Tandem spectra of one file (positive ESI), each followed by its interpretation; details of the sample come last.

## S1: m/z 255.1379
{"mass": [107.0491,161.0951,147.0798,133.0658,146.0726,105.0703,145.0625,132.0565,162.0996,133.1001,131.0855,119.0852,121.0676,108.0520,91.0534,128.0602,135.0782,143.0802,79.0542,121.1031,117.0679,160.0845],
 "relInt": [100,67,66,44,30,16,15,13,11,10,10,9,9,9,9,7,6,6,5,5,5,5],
 "ion": ["C7H7O+ (C10H12O lost)","","C10H11O+ (C7H8O lost)","C9H9O+ (C8H10O lost)","C10H10O+•","C8H9+ (C9H10O2 lost)","","C9H8O+•","","","C10H11+ (C7H8O2 lost)","C9H11+ (C8H8O2 lost)","","","C7H7+ (C10H12O2 lost)","","","","C6H7+ (C11H12O2 lost)","","",""]}
The ion is C17H19O2+. Retention 3.8 min.

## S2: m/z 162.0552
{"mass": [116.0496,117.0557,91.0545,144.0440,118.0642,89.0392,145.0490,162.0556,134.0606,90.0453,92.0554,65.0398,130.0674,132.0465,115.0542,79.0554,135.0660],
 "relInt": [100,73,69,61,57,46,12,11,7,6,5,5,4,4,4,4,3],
 "ion": ["C8H6N+ (CH2O2 lost)","","C7H7+ (C2HNO2 lost)","C9H6NO+ (H2O lost)","","C7H5+ (C2H3NO2 lost)","","C9H8NO2+ (precursor)","","","","C5H5+ (C4H3NO2 lost)","","","","",""]}
Level 2: Indole-3-carboxylic acid | C9H7NO2 | [M+H]+ | O=C(O)c1c[nH]c2ccccc12. Compound class: Organoheterocyclic compounds / Indoles and derivatives. Retention 3.2 min.

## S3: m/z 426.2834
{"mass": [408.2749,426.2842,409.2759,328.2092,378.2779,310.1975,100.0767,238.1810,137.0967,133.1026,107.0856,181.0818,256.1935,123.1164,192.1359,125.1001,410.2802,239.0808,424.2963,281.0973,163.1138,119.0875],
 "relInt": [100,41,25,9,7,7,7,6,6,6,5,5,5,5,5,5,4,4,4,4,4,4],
 "ion": ["C23H38NO5+ (H2O lost)","C23H40NO6+ (precursor)","","","","","C5H10NO+","C14H24NO2+ (C9H16O4 lost)","C9H13O+","C10H13+","C8H11+","","","C9H15+","","","","","","","",""]}
Ion C23H40NO6+, likely [M+H]+ of C23H39NO6; structure open. Retention 5.2 min.
Ranked candidates for C23H39NO6 [M+H]+: Prostaglandin E2 serinol amide, CCCCCC(O)C=CC1C(O)CC(=O)C1CC=CCCCC(=O)NC(CO)CO (45%); something else (55%)

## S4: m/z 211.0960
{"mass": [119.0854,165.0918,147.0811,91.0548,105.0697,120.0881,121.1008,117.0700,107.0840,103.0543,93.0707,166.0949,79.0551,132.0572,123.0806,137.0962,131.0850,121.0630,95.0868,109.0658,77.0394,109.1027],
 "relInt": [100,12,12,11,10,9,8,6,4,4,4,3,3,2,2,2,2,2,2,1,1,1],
 "ion": ["C9H11+ (C2H4O4 lost)","C10H13O2+ (CH2O2 lost)","C10H11O+ (CH2O2 + H2O lost)","C7H7+ (C4H8O4 lost)","C8H9+ (C3H6O4 lost)","","C9H13+ (C2H2O4 lost)","C9H9+ (C2H6O4 lost)","","","","","","","","","","","","","",""]}
Ion C11H15O4+, likely [M+H]+ of C11H14O4; structure open. Retention 3.4 min.

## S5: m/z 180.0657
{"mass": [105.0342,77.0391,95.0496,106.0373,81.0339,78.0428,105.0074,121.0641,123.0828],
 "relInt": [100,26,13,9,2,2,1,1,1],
 "ion": ["C7H5O+ (C2H5NO2 lost)","C6H5+ (C3H5NO3 lost)","C6H7O+ (C3H3NO2 lost)","","","","","",""]}
The ion is C9H10NO3+. Class: Benzene and substituted derivatives. Retention 2.1 min.

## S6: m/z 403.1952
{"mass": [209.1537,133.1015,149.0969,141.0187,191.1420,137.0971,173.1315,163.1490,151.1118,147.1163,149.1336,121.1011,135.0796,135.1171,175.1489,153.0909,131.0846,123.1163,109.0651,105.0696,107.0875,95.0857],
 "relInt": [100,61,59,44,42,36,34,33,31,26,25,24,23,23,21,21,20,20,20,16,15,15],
 "ion": ["C13H21O2+ (C6H10O7 lost)","C10H13+","C10H13O+","C6H5O4+","","C9H13O+","","C12H19+","C10H15O+","C11H15+","C11H17+","C9H13+","","C10H15+","","C9H13O2+","","C9H15+","C7H9O+","C8H9+","","C7H11+"]}
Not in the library, but it fragments like a known compound (CC(=O)CCC1=C(C)C(OC2OC(CO)C(O)C(O)C2O)C(O)CC1(C)C) offset by +13.9793 = +O -H2. Likely C19H30O9, observed as [M+H]+. The scaffold is a hypothesis. Retention 3.2 min.

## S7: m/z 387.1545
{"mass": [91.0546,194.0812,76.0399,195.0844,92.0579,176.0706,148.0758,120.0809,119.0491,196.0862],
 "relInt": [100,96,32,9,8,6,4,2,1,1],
 "ion": ["C7H7+","C10H12NO3+ (C10H11NO3 lost)","C2H6NO2+","","","C10H10NO2+","C9H10NO+","","",""]}
The ion is C20H23N2O6+. Class: Carboxylic acids and derivatives. Retention 2.3 min.

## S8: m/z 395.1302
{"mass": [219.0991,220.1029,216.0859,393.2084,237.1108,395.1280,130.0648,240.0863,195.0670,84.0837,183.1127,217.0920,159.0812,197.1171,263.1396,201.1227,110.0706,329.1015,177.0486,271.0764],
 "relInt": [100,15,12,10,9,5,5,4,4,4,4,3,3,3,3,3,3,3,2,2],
 "ion": ["C11H16NaO3+ (C6H8O6 lost)","","","","C11H18NaO4+ (C6H6O5 lost)","C17H24NaO9+ (precursor)","","","C10H11O4+","","","","","","","","","","",""]}
Ion C17H24NaO9+, likely [M+Na]+ of C17H24O9; structure open. This ion alone may not settle the call. Retention 2.9 min.

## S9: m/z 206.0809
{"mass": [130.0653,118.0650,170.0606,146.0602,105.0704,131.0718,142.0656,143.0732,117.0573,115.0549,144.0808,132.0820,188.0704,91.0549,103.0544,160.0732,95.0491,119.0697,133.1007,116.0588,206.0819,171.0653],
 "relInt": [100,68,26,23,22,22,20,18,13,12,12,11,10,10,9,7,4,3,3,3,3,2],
 "ion": ["C9H8N+ indolylmethyl (quinolinium)","C8H8N+ from *c1c[nH]c2ccccc12","C11H8NO+ (2 H2O lost)","C9H8NO+ (C2H4O2 lost)","C8H9+ (C3H3NO3 lost)","","C10H8N+ (CH2O2 + H2O lost)","C10H9N+•","C8H7N+•","C9H7+ (C2H5NO3 lost)","C10H10N+ (CH2O3 lost)","C9H10N+ from *Cc1c[nH]c2ccccc12","C11H10NO2+ (H2O lost)","C7H7+ (C4H5NO3 lost)","C8H7+ (C3H5NO3 lost)","","","","","","C11H12NO3+ (precursor)",""]}
[M+H]+ of Indolelactic acid (C11H11NO3); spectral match. O=C(O)C(O)Cc1c[nH]c2ccccc12 Regioisomers cannot be ruled out by MS2. Belongs to Organoheterocyclic compounds > Indoles and derivatives. Retention 3.1 min.

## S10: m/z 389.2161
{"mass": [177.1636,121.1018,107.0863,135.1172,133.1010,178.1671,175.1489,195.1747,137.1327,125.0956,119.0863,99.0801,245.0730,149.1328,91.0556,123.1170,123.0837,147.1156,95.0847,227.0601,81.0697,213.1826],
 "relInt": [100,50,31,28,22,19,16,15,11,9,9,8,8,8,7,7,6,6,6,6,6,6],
 "ion": ["C13H21+","C9H13+","C8H11+","C10H15+","C10H13+","","","C13H23O+ (C6H10O7 lost)","C10H17+","C8H13O+","C9H11+","C6H11O+","","C11H17+","C7H7+","C9H15+","","","C7H11+","","C6H9+",""]}
Level 3: related to the [M+H]+ ion of Linarionoside B, CC1=C(CCC(C)OC2OC(CO)C(O)C(O)C2O)C(C)(C)CC(O)C1, with +O -H2 (+13.9793 Da). That gives C19H32O8 ([M+H]+). The scaffold is a hypothesis. Retention 3.6 min.

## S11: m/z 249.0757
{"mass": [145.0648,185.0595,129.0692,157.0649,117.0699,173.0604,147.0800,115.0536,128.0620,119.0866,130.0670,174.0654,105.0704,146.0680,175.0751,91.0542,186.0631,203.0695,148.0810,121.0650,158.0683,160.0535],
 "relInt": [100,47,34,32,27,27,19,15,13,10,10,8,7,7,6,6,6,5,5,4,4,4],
 "ion": ["C10H9O+ (C3H4O4 lost)","C12H9O2+ (CH2O2 + H2O lost)","C10H9+ (C3H4O5 lost)","C11H9O+ (C2H4O4 lost)","C9H9+ (C4H4O5 lost)","C11H9O2+ (C2H4O3 lost)","C10H11O+ (C3H2O4 lost)","C9H7+ (C4H6O5 lost)","C10H8+•","C9H11+ (C4H2O5 lost)","","","C8H9+ (C5H4O5 lost)","","C11H11O2+ (C2H2O3 lost)","C7H7+ (C6H6O5 lost)","","C12H11O3+ (CH2O2 lost)","","C8H9O+ (C5H4O4 lost)","",""]}
Ion C13H13O5+, likely [M+H]+ of C13H12O5; structure open. Retention 2.8 min.

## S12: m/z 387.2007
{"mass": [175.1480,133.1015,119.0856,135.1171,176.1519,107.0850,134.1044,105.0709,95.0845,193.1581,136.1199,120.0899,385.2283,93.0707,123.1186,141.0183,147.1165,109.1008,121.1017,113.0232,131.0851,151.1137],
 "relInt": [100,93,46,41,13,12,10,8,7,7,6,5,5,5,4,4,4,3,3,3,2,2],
 "ion": ["C13H19+","C10H13+","C9H11+","C10H15+","","C8H11+","","C8H9+","","C13H21O+ (C6H10O7 lost)","","","","C7H9+","","C6H5O4+","C11H15+","","","","",""]}
Ion C19H31O8+, likely [M+H]+ of C19H30O8; structure open. Retention 3.4 min.

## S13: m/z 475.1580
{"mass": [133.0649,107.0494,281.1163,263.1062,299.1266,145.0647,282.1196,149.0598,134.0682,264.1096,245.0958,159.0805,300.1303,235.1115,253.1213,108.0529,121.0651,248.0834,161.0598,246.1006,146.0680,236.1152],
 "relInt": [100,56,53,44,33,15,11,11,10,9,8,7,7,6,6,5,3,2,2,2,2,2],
 "ion": ["C9H9O+","C7H7O+","C18H17O3+ (C6H10O7 lost)","C18H15O2+","C18H19O4+ (C6H8O6 lost)","C10H9O+","","C9H9O2+","","","C18H13O+","C11H11O+","","C17H15O+","C17H17O2+","","","","","","",""]}
Ion C24H27O10+, likely [M+H]+ of C24H26O10; structure open. Class: Lignan glycosides. Retention 3.8 min.
Ranked candidates for C24H26O10 [M+H]+: Enterolactone 3''-glucuronide, O=C1OCC(Cc2cccc(OC3OC(C(=O)O)C(O)C(O)C3O)c2)C1Cc1cccc(O)c1 (36%); Enterolactone 3'-glucuronide, O=C1OCC(Cc2cccc(O)c2)C1Cc1cccc(OC2OC(C(=O)O)C(O)C(O)C2O)c1 (32%); something else (32%)

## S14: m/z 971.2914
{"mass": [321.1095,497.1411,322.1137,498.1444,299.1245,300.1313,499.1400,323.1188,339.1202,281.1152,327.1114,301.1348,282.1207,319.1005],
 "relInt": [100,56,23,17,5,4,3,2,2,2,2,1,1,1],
 "ion": ["C18H18NaO4+","","","","C16H20NaO4+","","","","","","","","",""]}
Ion C48H52NaO20+, likely [2M+Na]+ of C24H26O10; structure open. Class: Lignan glycosides. This ion alone may not settle the call. Retention 3.8 min.

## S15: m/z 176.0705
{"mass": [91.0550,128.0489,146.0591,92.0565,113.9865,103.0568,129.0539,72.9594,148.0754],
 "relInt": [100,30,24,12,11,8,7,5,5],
 "ion": ["C7H7+ (C3H3NO2 lost)","C9H6N+ (CH4O2 lost)","","","","","","","C9H10NO+ (CO lost)"]}
The ion is C10H10NO2+. Retention 2.4 min.
Ranked candidates for C10H11NO3 [M+H-H2O]+: Phenylacetylglycine, O=C(O)CNC(=O)Cc1ccccc1 (30%); something else (70%)

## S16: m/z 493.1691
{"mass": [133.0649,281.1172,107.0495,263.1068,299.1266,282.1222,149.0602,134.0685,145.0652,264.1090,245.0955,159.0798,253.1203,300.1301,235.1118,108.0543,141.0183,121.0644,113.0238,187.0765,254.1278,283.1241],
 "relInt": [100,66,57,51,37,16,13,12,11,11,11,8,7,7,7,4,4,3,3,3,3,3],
 "ion": ["C9H9O+","C18H17O3+","C7H7O+","C18H15O2+","C18H19O4+ (C6H10O7 lost)","","C9H9O2+","","C10H9O+","","C18H13O+","C11H11O+","","","C17H15O+","","C6H5O4+","","","","",""]}
Ion C24H29O11+, likely [M+H]+ of C24H28O11; structure open. Class: Lignan glycosides. Retention 3.4 min.

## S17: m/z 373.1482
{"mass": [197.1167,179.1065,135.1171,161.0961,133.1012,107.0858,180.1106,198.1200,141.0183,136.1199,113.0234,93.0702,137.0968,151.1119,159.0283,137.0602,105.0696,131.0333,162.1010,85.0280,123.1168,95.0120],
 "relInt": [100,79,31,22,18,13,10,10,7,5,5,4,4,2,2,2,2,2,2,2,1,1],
 "ion": ["C11H17O3+ (C6H8O6 lost)","C11H15O2+ (C6H10O7 lost)","C10H15+","C11H13O+","C10H13+","C8H11+","","","C6H5O4+","","C5H5O3+","C7H9+","","","","","","","","","",""]}
Ion C17H25O9+, likely [M+H]+ of C17H24O9; structure open. Retention 2.9 min.
Ranked candidates for C17H24O9 [M+H]+: CC1(C)CC(OC2OC(C(=O)O)C(O)C(O)C2O)CC2(C)OC(=O)C=C12 (in silico) (16%); something else (84%)

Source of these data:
Source: Ceratotherium simum simum
Mass spectrometer: maXis
Study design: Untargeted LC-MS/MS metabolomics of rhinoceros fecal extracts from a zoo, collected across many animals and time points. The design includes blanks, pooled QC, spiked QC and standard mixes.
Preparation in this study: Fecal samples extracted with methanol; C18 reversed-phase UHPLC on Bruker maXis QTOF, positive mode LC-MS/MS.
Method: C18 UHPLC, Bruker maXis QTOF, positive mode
Material: feces
Extract: methanol
Dataset: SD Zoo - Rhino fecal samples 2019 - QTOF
